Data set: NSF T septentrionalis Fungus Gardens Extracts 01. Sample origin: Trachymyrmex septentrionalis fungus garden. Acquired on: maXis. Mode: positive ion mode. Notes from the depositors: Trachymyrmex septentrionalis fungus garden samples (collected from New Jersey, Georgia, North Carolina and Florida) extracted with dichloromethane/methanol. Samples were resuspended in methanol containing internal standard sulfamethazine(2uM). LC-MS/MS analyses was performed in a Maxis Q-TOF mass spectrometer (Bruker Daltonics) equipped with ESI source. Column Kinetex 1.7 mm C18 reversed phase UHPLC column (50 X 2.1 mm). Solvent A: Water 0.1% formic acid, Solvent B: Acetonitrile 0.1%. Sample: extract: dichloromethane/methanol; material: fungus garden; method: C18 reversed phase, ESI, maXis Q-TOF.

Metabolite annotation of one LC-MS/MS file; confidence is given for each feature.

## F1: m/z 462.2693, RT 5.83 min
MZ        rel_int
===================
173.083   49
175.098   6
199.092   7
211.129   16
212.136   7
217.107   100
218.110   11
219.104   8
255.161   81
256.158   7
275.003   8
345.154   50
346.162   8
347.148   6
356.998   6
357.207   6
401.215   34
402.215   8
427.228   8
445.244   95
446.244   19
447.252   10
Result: Ion formula C22H40NO9+; adduct and structure open. Likely class: Carboxylic acids and derivatives. Estimated probability 0.96.
Peak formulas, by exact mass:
173.083 = C11H11NO+•
217.107 = C10H17O5+
345.154 = C16H25O8+
445.244 = C22H37O9+ (NH3 lost)

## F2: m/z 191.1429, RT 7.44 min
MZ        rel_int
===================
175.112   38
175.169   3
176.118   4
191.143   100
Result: Ion formula C13H19O+; adduct and structure open. Estimated probability 0.99.
Peak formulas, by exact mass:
175.112 = C12H15O+ (CH4 lost)
191.143 = precursor

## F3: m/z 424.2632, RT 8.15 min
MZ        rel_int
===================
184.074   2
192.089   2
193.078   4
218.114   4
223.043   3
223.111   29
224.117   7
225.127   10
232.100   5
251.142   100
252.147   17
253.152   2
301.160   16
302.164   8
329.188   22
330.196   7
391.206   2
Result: Ion C30H34NO+, likely [M+NH4]+ of C30H30O; structure open. Estimated probability 0.94.
Possible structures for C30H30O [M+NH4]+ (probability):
2,4,6-tris(1-phenylethyl)phenol, CC(c1ccccc1)c1cc(C(C)c2ccccc2)c(O)c(C(C)c2ccccc2)c1 29%
2,3,6-tris(1-phenylethyl)phenol, CC(c1ccccc1)c1ccc(C(C)c2ccccc2)c(C(C)c2ccccc2)c1O 8%
2,4,5-tris(1-phenylethyl)phenol, CC(c1ccccc1)c1cc(C(C)c2ccccc2)c(C(C)c2ccccc2)cc1O 7%
something else 56%
Peak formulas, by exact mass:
223.111 = C16H15O+
225.127 = C16H17O+
251.142 = C18H19O+
301.160 = C22H21O+
329.188 = C24H25O+ (C6H9N lost)

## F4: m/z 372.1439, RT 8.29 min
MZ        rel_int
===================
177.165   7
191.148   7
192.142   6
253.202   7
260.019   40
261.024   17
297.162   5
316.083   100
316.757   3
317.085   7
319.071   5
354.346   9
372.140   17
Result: Ion C21H26NOS2+, likely [M+H]+ of C21H25NOS2; structure open. Estimated probability 0.90.
Possible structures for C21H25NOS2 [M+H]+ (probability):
CC(C)(C)c1cc(Sc2nc3ccccc3s2)cc(C(C)(C)C)c1O (in silico) 19%
CC(C)(C)c1cc(Sc2nc3ccccc3s2)c(O)c(C(C)(C)C)c1 (in silico) 4%
something else 77%
Peak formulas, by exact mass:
260.019 = C13H10NOS2+
316.083 = C17H18NOS2+ (C4H8 lost)

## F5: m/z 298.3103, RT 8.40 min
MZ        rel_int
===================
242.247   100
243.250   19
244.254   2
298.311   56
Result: Ion formula C19H40NO+; adduct and structure open. Estimated probability 1.00.
Peak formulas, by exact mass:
242.247 = C15H32NO+ (C4H8 lost)
298.311 = precursor
